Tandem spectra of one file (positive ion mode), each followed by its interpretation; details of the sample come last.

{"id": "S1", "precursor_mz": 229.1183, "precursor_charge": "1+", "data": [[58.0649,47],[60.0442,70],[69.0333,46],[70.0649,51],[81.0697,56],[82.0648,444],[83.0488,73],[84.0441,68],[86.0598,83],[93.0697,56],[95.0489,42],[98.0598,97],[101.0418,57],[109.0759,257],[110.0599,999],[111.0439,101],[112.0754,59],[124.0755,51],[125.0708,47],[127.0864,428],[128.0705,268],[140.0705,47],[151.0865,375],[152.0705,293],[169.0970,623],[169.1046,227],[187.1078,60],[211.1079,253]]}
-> The ion is C10H17N2O4+. Eluted at 1.7 min.
Peak assignments: 58.0649 C3H8N+; 60.0442 C2H6NO+; 69.0333 C4H5O+; 70.0649 C4H8N+; 81.0697 C6H9+; 82.0648 C5H8N+; 83.0488 C5H7O+; 84.0441 C4H6NO+; 86.0598 C4H8NO+; 93.0697 C7H9+; 95.0489 C6H7O+; 98.0598 C5H8NO+; 109.0759 C6H9N2+; 110.0599 C6H8NO+; 111.0439 C6H7O2+; 112.0754 C6H10NO+; 124.0755 C7H10NO+; 125.0708 C6H9N2O+; 127.0864 C6H11N2O+; 128.0705 C6H10NO2+; 140.0705 C7H10NO2+ (C3H7NO2 lost); 151.0865 C8H11N2O+ (C2H6O3 lost); 152.0705 C8H10NO2+ (C2H7NO2 lost); 169.0970 C8H13N2O2+ (C2H4O2 lost); 187.1078 C8H15N2O3+ (C2H2O lost); 211.1079 C10H15N2O3+ (H2O lost)

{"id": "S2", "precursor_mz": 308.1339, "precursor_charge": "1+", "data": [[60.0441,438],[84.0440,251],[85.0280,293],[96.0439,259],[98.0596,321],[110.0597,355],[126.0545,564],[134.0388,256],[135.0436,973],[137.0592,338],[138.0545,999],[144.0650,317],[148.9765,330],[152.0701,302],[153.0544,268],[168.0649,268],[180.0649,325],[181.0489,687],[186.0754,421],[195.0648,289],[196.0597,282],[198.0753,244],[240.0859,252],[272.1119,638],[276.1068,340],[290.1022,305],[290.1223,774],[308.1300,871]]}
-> Likely formula C12H21NO8 ([M+H]+, ion C12H22NO8+). Class: Organooxygen compounds. Eluted at 0.8 min.
Peak assignments: 60.0441 C2H6NO+; 84.0440 C4H6NO+; 85.0280 C4H5O2+; 96.0439 C5H6NO+; 98.0596 C5H8NO+; 110.0597 C6H8NO+; 126.0545 C6H8NO2+; 135.0436 C8H7O2+; 137.0592 C8H9O2+; 138.0545 C7H8NO2+; 144.0650 C6H10NO3+; 152.0701 C8H10NO2+; 153.0544 C8H9O3+; 168.0649 C8H10NO3+; 180.0649 C9H10NO3+; 181.0489 C9H9O4+; 186.0754 C8H12NO4+; 195.0648 C10H11O4+; 196.0597 C9H10NO4+; 198.0753 C9H12NO4+; 240.0859 C11H14NO5+ (CH8O3 lost); 272.1119 C12H18NO6+ (2 H2O lost); 276.1068 C11H18NO7+ (CH4O lost); 290.1223 C12H20NO7+ (H2O lost); 308.1300 C12H22NO8+ precursor

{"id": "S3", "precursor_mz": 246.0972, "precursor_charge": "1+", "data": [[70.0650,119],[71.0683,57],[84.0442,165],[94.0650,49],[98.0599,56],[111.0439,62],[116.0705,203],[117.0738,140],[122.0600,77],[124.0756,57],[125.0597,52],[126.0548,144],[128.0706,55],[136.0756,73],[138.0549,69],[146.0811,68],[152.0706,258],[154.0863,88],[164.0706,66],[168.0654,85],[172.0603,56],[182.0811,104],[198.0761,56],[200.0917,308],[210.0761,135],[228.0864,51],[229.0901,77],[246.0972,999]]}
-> The ion is C10H16NO6+. Eluted at 1.0 min.
Peak assignments: 70.0650 C4H8N+; 84.0442 C4H6NO+; 94.0650 C6H8N+; 98.0599 C5H8NO+; 111.0439 C6H7O2+; 116.0705 C5H10NO2+; 122.0600 C7H8NO+; 124.0756 C7H10NO+; 125.0597 C7H9O2+; 126.0548 C6H8NO2+; 128.0706 C6H10NO2+; 136.0756 C8H10NO+; 138.0549 C7H8NO2+; 146.0811 C6H12NO3+; 152.0706 C8H10NO2+ (C2H6O4 lost); 154.0863 C8H12NO2+ (C2H4O4 lost); 164.0706 C9H10NO2+ (CH6O4 lost); 168.0654 C8H10NO3+ (C2H6O3 lost); 172.0603 C7H10NO4+ (C3H6O2 lost); 182.0811 C9H12NO3+ (CH2O2 + H2O lost); 198.0761 C9H12NO4+ (CH4O2 lost); 200.0917 C9H14NO4+ (CH2O2 lost); 210.0761 C10H12NO4+ (2 H2O lost); 228.0864 C10H14NO5+ (H2O lost); 246.0972 C10H16NO6+ precursor

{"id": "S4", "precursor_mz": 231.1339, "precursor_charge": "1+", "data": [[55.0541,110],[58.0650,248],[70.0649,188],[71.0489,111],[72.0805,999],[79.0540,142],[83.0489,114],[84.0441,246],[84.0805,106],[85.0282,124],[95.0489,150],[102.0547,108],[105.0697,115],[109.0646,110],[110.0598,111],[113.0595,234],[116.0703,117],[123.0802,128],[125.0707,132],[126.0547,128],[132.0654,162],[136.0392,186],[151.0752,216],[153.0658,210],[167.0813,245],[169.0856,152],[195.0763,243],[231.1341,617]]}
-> Likely formula C10H18N2O4 ([M+H]+, ion C10H19N2O4+). Eluted at 0.7 min.
Peak assignments: 55.0541 C4H7+; 58.0650 C3H8N+; 70.0649 C4H8N+; 71.0489 C4H7O+; 72.0805 C4H10N+; 79.0540 C6H7+; 83.0489 C5H7O+; 84.0441 C4H6NO+; 84.0805 C5H10N+; 85.0282 C4H5O2+; 95.0489 C6H7O+; 102.0547 C4H8NO2+; 105.0697 C8H9+; 109.0646 C7H9O+; 110.0598 C6H8NO+; 113.0595 C6H9O2+; 116.0703 C5H10NO2+; 123.0802 C8H11O+; 125.0707 C6H9N2O+; 126.0547 C6H8NO2+; 132.0654 C5H10NO3+ (C5H9NO lost); 136.0392 C7H6NO2+ (C3H13NO2 lost); 151.0752 C9H11O2+ (CH8N2O2 lost); 153.0658 C7H9N2O2+ (C3H10O2 lost); 167.0813 C8H11N2O2+ (C2H8O2 lost); 169.0856 C9H13O3+ (CH6N2O lost); 231.1341 C10H19N2O4+ precursor

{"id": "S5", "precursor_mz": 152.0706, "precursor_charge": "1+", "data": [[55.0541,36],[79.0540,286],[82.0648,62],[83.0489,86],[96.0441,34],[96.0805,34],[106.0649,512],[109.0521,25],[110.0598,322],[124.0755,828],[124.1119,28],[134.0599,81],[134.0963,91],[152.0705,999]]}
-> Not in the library, but it fragments like 4-hydroxyphenylacetic acid (O=C(O)Cc1ccc(O)cc1) offset by -0.9840 = +HN -O. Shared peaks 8, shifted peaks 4. Formula C8H9NO2, [M+H]+. The link is tentative. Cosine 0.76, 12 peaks. Eluted at 1.3 min.
Peak assignments: 55.0541 C4H7+ (C4H3NO2 lost); 79.0540 C6H7+ (C2H3NO2 lost); 82.0648 C5H8N+ (C3H2O2 lost); 83.0489 C5H7O+ (C3H3NO lost); 96.0805 C6H10N+ (C2O2 lost); 106.0649 C7H8N+ (CH2O2 lost); 110.0598 C6H8NO+ (C2H2O lost); 124.0755 C7H10NO+ (CO lost); 152.0705 C8H10NO2+ precursor

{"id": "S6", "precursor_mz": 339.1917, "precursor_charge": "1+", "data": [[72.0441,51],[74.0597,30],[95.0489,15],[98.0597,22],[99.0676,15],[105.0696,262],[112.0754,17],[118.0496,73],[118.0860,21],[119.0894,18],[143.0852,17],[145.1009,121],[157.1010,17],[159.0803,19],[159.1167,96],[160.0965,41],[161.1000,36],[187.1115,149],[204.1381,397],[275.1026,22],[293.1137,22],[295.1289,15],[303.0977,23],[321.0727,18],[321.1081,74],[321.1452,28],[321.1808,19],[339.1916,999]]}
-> Formula C17H26N2O5 ([M+H]+), rings plus double bonds: 6. No structure assigned. Eluted at 1.4 min.
Peak assignments: 72.0441 C3H6NO+; 74.0597 C3H8NO+; 98.0597 C5H8NO+; 105.0696 C8H9+; 112.0754 C6H10NO+; 118.0496 C4H8NO3+; 118.0860 C5H12NO2+; 143.0852 C11H11+; 145.1009 C11H13+; 157.1010 C12H13+; 159.0803 C11H11O+; 159.1167 C12H15+; 160.0965 C7H14NO3+; 187.1115 C13H15O+; 204.1381 C13H18NO+; 321.1808 C17H25N2O4+ (H2O lost); 339.1916 C17H27N2O5+ precursor

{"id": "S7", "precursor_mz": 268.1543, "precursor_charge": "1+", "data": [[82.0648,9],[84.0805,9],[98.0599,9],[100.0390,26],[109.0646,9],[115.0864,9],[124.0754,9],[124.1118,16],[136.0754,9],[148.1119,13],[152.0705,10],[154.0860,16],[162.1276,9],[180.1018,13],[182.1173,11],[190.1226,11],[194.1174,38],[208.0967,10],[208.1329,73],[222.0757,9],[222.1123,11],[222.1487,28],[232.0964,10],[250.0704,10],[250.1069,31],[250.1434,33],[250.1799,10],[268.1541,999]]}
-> The ion is C14H22NO4+. Eluted at 1.6 min.
Peak assignments: 82.0648 C5H8N+; 84.0805 C5H10N+; 98.0599 C5H8NO+; 100.0390 C4H6NO2+; 109.0646 C7H9O+; 124.0754 C7H10NO+; 124.1118 C8H14N+; 136.0754 C8H10NO+; 148.1119 C10H14N+; 152.0705 C8H10NO2+; 154.0860 C8H12NO2+; 162.1276 C11H16N+; 180.1018 C10H14NO2+ (C4H8O2 lost); 182.1173 C10H16NO2+ (C4H6O2 lost); 190.1226 C12H16NO+ (C2H6O3 lost); 194.1174 C11H16NO2+ (C3H6O2 lost); 208.0967 C11H14NO3+ (C3H8O lost); 208.1329 C12H18NO2+ (C2H4O2 lost); 222.1123 C12H16NO3+ (C2H6O lost); 222.1487 C13H20NO2+ (CH2O2 lost); 250.1434 C14H20NO3+ (H2O lost); 268.1541 C14H22NO4+ precursor

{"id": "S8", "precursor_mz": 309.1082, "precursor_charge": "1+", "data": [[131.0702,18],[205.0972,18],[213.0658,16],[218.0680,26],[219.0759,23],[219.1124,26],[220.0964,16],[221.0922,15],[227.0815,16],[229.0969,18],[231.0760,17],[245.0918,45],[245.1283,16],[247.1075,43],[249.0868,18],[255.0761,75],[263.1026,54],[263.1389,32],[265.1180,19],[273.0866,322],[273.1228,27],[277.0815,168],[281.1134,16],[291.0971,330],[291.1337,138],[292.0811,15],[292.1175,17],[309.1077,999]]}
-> Likely formula C14H16N2O6 ([M+H]+, ion C14H17N2O6+). Eluted at 1.6 min.
Peak assignments: 131.0702 C6H11O3+; 205.0972 C11H13N2O2+; 213.0658 C12H9N2O2+ (C2H8O4 lost); 219.0759 C11H11N2O3+ (C3H6O3 lost); 219.1124 C12H15N2O2+ (C2H2O4 lost); 220.0964 C12H14NO3+ (C2H3NO3 lost); 221.0922 C11H13N2O3+ (C3H4O3 lost); 227.0815 C13H11N2O2+ (CH6O4 lost); 229.0969 C13H13N2O2+ (CH4O4 lost); 231.0760 C12H11N2O3+ (C2H6O3 lost); 245.0918 C13H13N2O3+ (CH2O2 + H2O lost); 247.1075 C13H15N2O3+ (CH2O3 lost); 249.0868 C12H13N2O4+ (C2H4O2 lost); 255.0761 C14H11N2O3+ (3 H2O lost); 263.1026 C13H15N2O4+ (CH2O2 lost); 265.1180 C13H17N2O4+ (CO2 lost); 273.0866 C14H13N2O4+ (2 H2O lost); 277.0815 C13H13N2O5+ (CH4O lost); 281.1134 C13H17N2O5+ (CO lost); 291.0971 C14H15N2O5+ (H2O lost); 292.0811 C14H14NO6+ (NH3 lost); 309.1077 C14H17N2O6+ precursor

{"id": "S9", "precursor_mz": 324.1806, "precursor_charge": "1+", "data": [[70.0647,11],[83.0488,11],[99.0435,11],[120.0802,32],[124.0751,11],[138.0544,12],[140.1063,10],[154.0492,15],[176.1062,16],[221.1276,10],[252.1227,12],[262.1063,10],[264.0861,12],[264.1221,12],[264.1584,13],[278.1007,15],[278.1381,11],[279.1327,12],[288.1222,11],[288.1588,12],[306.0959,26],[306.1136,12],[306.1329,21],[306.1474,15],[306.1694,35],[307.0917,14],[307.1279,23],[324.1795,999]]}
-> The ion is C17H26NO5+. Eluted at 1.7 min.
Peak assignments: 70.0647 C4H8N+; 83.0488 C5H7O+; 99.0435 C5H7O2+; 120.0802 C8H10N+; 124.0751 C7H10NO+; 138.0544 C7H8NO2+; 140.1063 C8H14NO+; 154.0492 C7H8NO3+; 176.1062 C11H14NO+; 252.1227 C13H18NO4+ (C4H8O lost); 262.1063 C14H16NO4+ (C3H10O lost); 264.1221 C14H18NO4+ (C3H8O lost); 264.1584 C15H22NO3+ (C2H4O2 lost); 278.1381 C15H20NO4+ (C2H6O lost); 288.1588 C17H22NO3+ (2 H2O lost); 306.1694 C17H24NO4+ (H2O lost); 324.1795 C17H26NO5+ precursor

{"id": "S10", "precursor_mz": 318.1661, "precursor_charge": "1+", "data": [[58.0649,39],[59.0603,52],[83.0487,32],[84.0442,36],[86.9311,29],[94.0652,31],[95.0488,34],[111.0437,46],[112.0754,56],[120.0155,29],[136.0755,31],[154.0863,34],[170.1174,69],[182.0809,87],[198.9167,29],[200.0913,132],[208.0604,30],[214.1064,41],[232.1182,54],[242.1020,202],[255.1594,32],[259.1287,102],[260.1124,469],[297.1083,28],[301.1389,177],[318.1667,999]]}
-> Tentative composition C13H24N3O6+. Eluted at 0.9 min.
Peak assignments: 58.0649 C3H8N+; 59.0603 C2H7N2+; 83.0487 C5H7O+; 84.0442 C4H6NO+; 94.0652 C6H8N+; 95.0488 C6H7O+; 111.0437 C6H7O2+; 112.0754 C6H10NO+; 136.0755 C8H10NO+; 154.0863 C8H12NO2+; 170.1174 C9H16NO2+; 182.0809 C9H12NO3+; 200.0913 C9H14NO4+; 208.0604 C10H10NO4+; 214.1064 C10H16NO4+; 232.1182 C10H18NO5+ (C3H6N2O lost); 242.1020 C11H16NO5+ (C2H8N2O lost); 259.1287 C11H19N2O5+ (C2H5NO lost); 260.1124 C11H18NO6+ (C2H6N2 lost); 301.1389 C13H21N2O6+ (NH3 lost); 318.1667 C13H24N3O6+ precursor

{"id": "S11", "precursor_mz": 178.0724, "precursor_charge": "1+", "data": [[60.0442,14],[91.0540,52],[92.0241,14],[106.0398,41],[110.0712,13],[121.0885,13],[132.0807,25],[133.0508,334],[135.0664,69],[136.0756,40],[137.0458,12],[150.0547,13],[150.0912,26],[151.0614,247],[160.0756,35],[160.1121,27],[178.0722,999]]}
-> Likely formula C7H7N5O ([M+H]+, ion C7H8N5O+). Eluted at 1.4 min.
Peak assignments: 92.0241 C4H2N3+ (C3H6N2O lost); 106.0398 C5H4N3+ (C2H4N2O lost); 133.0508 C6H5N4+ (CH3NO lost); 135.0664 C6H7N4+ (HNCO lost); 151.0614 C6H7N4O+ (HCN lost); 178.0722 C7H8N5O+ precursor

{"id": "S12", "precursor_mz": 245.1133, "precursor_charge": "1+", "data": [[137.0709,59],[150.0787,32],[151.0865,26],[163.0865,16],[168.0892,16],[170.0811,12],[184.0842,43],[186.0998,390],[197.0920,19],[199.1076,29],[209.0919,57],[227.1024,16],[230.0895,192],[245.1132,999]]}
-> The ion is C10H17N2O5+. Eluted at 0.6 min.
Peak assignments: 137.0709 C7H9N2O+; 151.0865 C8H11N2O+ (C2H6O4 lost); 163.0865 C9H11N2O+ (CH6O4 lost); 184.0842 C8H12N2O3+•; 197.0920 C9H13N2O3+ (CH4O2 lost); 199.1076 C9H15N2O3+ (CH2O2 lost); 209.0919 C10H13N2O3+ (2 H2O lost); 227.1024 C10H15N2O4+ (H2O lost); 230.0895 C9H14N2O5+•; 245.1132 C10H17N2O5+ precursor

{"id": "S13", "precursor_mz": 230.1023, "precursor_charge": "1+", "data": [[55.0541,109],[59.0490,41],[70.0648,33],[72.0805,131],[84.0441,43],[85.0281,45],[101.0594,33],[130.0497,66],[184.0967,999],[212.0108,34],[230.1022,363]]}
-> The ion is C10H16NO5+. Class: Carboxylic acids and derivatives. Eluted at 1.6 min.
Peak assignments: 55.0541 C4H7+; 59.0490 C3H7O+; 72.0805 C4H10N+; 84.0441 C4H6NO+; 85.0281 C4H5O2+; 130.0497 C5H8NO3+; 184.0967 C9H14NO3+ (CH2O2 lost); 230.1022 C10H16NO5+ precursor

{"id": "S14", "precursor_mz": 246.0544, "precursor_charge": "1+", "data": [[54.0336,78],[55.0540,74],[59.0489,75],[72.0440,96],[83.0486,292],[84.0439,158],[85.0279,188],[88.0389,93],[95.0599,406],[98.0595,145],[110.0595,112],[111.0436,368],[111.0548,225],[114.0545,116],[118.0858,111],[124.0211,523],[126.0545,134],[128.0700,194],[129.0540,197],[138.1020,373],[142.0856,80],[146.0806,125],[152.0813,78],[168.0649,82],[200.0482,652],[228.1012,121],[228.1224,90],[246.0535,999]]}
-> The ion is C8H12N3O4S+. Eluted at 1.8 min.
Peak assignments: 54.0336 C3H4N+; 55.0540 C4H7+; 59.0489 C3H7O+; 72.0440 C3H6NO+; 83.0486 C5H7O+; 84.0439 C4H6NO+; 85.0279 C4H5O2+; 88.0389 C3H6NO2+; 95.0599 C5H7N2+; 98.0595 C5H8NO+; 110.0595 C6H8NO+; 111.0436 C6H7O2+; 111.0548 C5H7N2O+; 114.0545 C5H8NO2+; 118.0858 C5H12NO2+; 124.0211 C6H6NS+; 126.0545 C6H8NO2+; 128.0700 C6H10NO2+; 129.0540 C6H9O3+; 138.1020 C7H12N3+; 142.0856 C7H12NO2+; 146.0806 C6H12NO3+ (C2N2OS lost); 152.0813 C7H10N3O+ (CH2O3S lost); 168.0649 C8H10NO3+ (H2N2OS lost); 200.0482 C7H10N3O2S+ (CH2O2 lost); 246.0535 C8H12N3O4S+ precursor

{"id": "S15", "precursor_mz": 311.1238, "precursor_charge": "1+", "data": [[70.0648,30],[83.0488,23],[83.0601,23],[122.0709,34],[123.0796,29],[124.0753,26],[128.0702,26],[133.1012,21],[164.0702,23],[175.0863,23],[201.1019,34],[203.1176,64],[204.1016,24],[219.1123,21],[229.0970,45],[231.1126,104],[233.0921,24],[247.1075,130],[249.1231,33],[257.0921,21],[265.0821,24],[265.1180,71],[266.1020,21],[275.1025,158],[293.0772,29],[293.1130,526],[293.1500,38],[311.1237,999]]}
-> The ion is C14H19N2O6+. Eluted at 1.3 min.
Peak assignments: 70.0648 C4H8N+; 83.0488 C5H7O+; 83.0601 C4H7N2+; 123.0796 C8H11O+; 124.0753 C7H10NO+; 128.0702 C6H10NO2+; 164.0702 C9H10NO2+; 175.0863 C10H11N2O+; 201.1019 C12H13N2O+; 203.1176 C12H15N2O+; 204.1016 C12H14NO2+; 229.0970 C13H13N2O2+ (CH6O4 lost); 231.1126 C13H15N2O2+ (CH4O4 lost); 233.0921 C12H13N2O3+ (C2H6O3 lost); 247.1075 C13H15N2O3+ (CH2O2 + H2O lost); 249.1231 C13H17N2O3+ (CH2O3 lost); 257.0921 C14H13N2O3+ (3 H2O lost); 265.0821 C12H13N2O5+ (C2H6O lost); 265.1180 C13H17N2O4+ (CH2O2 lost); 275.1025 C14H15N2O4+ (2 H2O lost); 293.1130 C14H17N2O5+ (H2O lost); 311.1237 C14H19N2O6+ precursor

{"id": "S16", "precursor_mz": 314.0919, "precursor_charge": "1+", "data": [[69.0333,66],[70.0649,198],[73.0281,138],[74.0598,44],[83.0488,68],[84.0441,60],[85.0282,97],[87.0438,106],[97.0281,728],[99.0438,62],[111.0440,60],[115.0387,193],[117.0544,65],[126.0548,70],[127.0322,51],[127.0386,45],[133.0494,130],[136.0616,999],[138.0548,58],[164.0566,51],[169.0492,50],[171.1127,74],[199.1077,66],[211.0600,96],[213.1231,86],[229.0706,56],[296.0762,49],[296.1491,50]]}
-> Likely formula C11H15N5O4S ([M+H]+, ion C11H16N5O4S+). Eluted at 1.0 min.
Peak assignments: 69.0333 C4H5O+; 70.0649 C4H8N+; 73.0281 C3H5O2+; 74.0598 C3H8NO+; 83.0488 C5H7O+; 84.0441 C4H6NO+; 85.0282 C4H5O2+; 87.0438 C4H7O2+; 97.0281 C5H5O2+; 99.0438 C5H7O2+; 111.0440 C6H7O2+; 115.0387 C5H7O3+; 117.0544 C5H9O3+; 126.0548 C6H8NO2+; 127.0322 C5H7N2S+; 127.0386 C6H7O3+; 133.0494 C5H9O4+; 136.0616 C5H6N5+; 138.0548 C7H8NO2+; 164.0566 C6H6N5O+; 169.0492 C8H9O4+; 171.1127 C8H15N2O2+; 199.1077 C9H15N2O3+; 211.0600 C11H7N4O+; 229.0706 C11H9N4O2+ (H7NO2S lost)
Ranked candidates for C11H15N5O4S [M+H]+: 5'-Deoxy-5'-(methylsulfinyl)adenosine, C[S+]([O-])CC1OC(n2cnc3c(N)ncnc32)C(O)C1O, p=9%; CSC1(n2cnc3c(N)ncnc32)OC(CO)C(O)C1O, p=4%; something else, p=87%

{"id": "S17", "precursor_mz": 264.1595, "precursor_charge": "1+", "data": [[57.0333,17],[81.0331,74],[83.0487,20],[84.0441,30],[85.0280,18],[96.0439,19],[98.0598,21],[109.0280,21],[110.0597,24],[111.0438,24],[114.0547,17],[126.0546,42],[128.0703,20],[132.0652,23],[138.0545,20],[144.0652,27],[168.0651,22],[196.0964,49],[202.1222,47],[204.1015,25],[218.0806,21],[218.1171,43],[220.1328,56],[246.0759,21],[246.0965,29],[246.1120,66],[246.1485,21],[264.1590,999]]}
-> The ion is C15H22NO3+. Eluted at 0.8 min.
Peak assignments: 57.0333 C3H5O+; 81.0331 C5H5O+; 83.0487 C5H7O+; 84.0441 C4H6NO+; 85.0280 C4H5O2+; 96.0439 C5H6NO+; 98.0598 C5H8NO+; 109.0280 C6H5O2+; 110.0597 C6H8NO+; 111.0438 C6H7O2+; 114.0547 C5H8NO2+; 126.0546 C6H8NO2+; 128.0703 C6H10NO2+; 132.0652 C5H10NO3+; 138.0545 C7H8NO2+; 144.0652 C6H10NO3+; 168.0651 C8H10NO3+ (C7H12 lost); 196.0964 C10H14NO3+ (C5H8 lost); 202.1222 C13H16NO+ (C2H6O2 lost); 204.1015 C12H14NO2+ (C3H8O lost); 218.1171 C13H16NO2+ (C2H6O lost); 220.1328 C13H18NO2+ (C2H4O lost); 246.1485 C15H20NO2+ (H2O lost); 264.1590 C15H22NO3+ precursor

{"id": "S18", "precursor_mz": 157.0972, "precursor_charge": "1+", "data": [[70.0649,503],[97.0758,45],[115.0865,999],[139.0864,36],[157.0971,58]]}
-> Likely formula C7H12N2O2 ([M+H]+, ion C7H13N2O2+). Eluted at 1.3 min.
Peak assignments: 70.0649 C4H8N+ (C3H5NO2 lost); 97.0758 C5H9N2+ (C2H4O2 lost); 115.0865 C5H11N2O+ (C2H2O lost); 157.0971 C7H13N2O2+ precursor
Ranked candidates for C7H12N2O2 [M+H]+: CC(=O)NC1CCCNC1=O, p=33%; something else, p=67%

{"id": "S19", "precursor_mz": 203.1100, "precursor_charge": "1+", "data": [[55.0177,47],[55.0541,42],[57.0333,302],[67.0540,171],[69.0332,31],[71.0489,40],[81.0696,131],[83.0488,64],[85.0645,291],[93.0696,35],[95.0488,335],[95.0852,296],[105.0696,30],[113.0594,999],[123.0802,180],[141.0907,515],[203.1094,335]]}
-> The ion is C10H19O2S+. Eluted at 1.6 min.
Peak assignments: 55.0177 C3H3O+; 55.0541 C4H7+; 57.0333 C3H5O+; 67.0540 C5H7+; 71.0489 C4H7O+; 81.0696 C6H9+; 83.0488 C5H7O+; 85.0645 C5H9O+; 95.0488 C6H7O+; 95.0852 C7H11+; 113.0594 C6H9O2+ (C4H10S lost); 123.0802 C8H11O+ (C2H8OS lost); 141.0907 C8H13O2+ (C2H6S lost); 203.1094 C10H19O2S+ precursor

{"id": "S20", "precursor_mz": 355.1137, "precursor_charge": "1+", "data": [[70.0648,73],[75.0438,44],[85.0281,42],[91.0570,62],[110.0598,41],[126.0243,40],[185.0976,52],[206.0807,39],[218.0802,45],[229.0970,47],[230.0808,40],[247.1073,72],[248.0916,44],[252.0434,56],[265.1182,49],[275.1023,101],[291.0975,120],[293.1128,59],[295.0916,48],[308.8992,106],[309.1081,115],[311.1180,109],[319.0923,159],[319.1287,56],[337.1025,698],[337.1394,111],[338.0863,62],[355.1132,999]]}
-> Likely formula C15H18N2O8 ([M+H]+, ion C15H19N2O8+). Eluted at 1.2 min.
Peak assignments: 70.0648 C4H8N+; 75.0438 C3H7O2+; 85.0281 C4H5O2+; 110.0598 C6H8NO+; 206.0807 C11H12NO3+; 218.0802 C12H12NO3+; 229.0970 C13H13N2O2+; 230.0808 C13H12NO3+; 247.1073 C13H15N2O3+; 248.0916 C13H14NO4+; 265.1182 C13H17N2O4+ (C2H2O4 lost); 275.1023 C14H15N2O4+ (CH4O4 lost); 291.0975 C14H15N2O5+ (CH2O2 + H2O lost); 293.1128 C14H17N2O5+ (CH2O3 lost); 295.0916 C13H15N2O6+ (C2H4O2 lost); 309.1081 C14H17N2O6+ (CH2O2 lost); 319.0923 C15H15N2O6+ (2 H2O lost); 337.1025 C15H17N2O7+ (H2O lost); 338.0863 C15H16NO8+ (NH3 lost); 355.1132 C15H19N2O8+ precursor
Ranked candidates for C15H18N2O8 [M+H]+: O=C(O)CCCC(NC=CC1=CC(C(=O)O)=NC(C(=O)O)C1)C(=O)O (in silico), p=8%; Nc1c(CC(=O)O)c(N)c(CC(=O)O)c(CC(=O)O)c1CCC(=O)O, p=4%; Nc1c(CCC(=O)O)c(CC(=O)O)c(N)c(CC(=O)O)c1CC(=O)O, p=3%; something else, p=85%

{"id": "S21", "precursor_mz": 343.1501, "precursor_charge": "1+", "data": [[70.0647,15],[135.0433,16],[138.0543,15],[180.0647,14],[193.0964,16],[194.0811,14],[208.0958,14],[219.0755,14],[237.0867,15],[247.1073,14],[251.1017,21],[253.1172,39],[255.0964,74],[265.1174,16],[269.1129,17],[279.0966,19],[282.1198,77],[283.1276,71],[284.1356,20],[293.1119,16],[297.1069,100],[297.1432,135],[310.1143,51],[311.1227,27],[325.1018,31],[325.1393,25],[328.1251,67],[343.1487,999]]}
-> Likely formula C15H22N2O7 ([M+H]+, ion C15H23N2O7+). Eluted at 1.4 min.
Peak assignments: 70.0647 C4H8N+; 135.0433 C8H7O2+; 138.0543 C7H8NO2+; 180.0647 C9H10NO3+; 193.0964 C10H13N2O2+; 194.0811 C10H12NO3+; 208.0958 C11H14NO3+; 237.0867 C11H13N2O4+; 247.1073 C13H15N2O3+ (C2H8O4 lost); 251.1017 C12H15N2O4+ (C3H8O3 lost); 253.1172 C12H17N2O4+ (C3H6O3 lost); 255.0964 C11H15N2O5+ (C4H8O2 lost); 265.1174 C13H17N2O4+ (C2H6O3 lost); 269.1129 C12H17N2O5+ (C3H6O2 lost); 279.0966 C13H15N2O5+ (C2H8O2 lost); 282.1198 C13H18N2O5+•; 283.1276 C13H19N2O5+ (C2H4O2 lost); 284.1356 C13H20N2O5+•; 293.1119 C14H17N2O5+ (CH6O2 lost); 297.1069 C13H17N2O6+ (C2H6O lost); 297.1432 C14H21N2O5+ (CH2O2 lost); 310.1143 C14H18N2O6+•; 311.1227 C14H19N2O6+ (CH4O lost); 325.1393 C15H21N2O6+ (H2O lost); 328.1251 C14H20N2O7+•; 343.1487 C15H23N2O7+ precursor

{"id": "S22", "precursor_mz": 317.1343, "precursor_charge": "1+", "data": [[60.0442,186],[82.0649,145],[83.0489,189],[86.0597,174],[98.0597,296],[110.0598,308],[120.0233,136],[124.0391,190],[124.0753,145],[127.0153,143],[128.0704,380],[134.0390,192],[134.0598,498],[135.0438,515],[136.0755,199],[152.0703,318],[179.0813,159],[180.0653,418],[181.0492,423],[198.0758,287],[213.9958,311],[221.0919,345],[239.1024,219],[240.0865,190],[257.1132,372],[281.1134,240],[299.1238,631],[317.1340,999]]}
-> The ion is C13H21N2O7+. Eluted at 0.8 min.
Peak assignments: 60.0442 C2H6NO+; 82.0649 C5H8N+; 83.0489 C5H7O+; 86.0597 C4H8NO+; 98.0597 C5H8NO+; 110.0598 C6H8NO+; 124.0391 C6H6NO2+; 124.0753 C7H10NO+; 128.0704 C6H10NO2+; 134.0598 C8H8NO+; 135.0438 C8H7O2+; 136.0755 C8H10NO+; 152.0703 C8H10NO2+; 179.0813 C9H11N2O2+; 180.0653 C9H10NO3+; 181.0492 C9H9O4+; 198.0758 C9H12NO4+; 221.0919 C11H13N2O3+ (C2H8O4 lost); 239.1024 C11H15N2O4+ (C2H6O3 lost); 240.0865 C11H14NO5+ (C2H7NO2 lost); 257.1132 C11H17N2O5+ (C2H4O2 lost); 281.1134 C13H17N2O5+ (2 H2O lost); 299.1238 C13H19N2O6+ (H2O lost); 317.1340 C13H21N2O7+ precursor

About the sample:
Acquired on: Orbitrap Fusion Lumos
Method: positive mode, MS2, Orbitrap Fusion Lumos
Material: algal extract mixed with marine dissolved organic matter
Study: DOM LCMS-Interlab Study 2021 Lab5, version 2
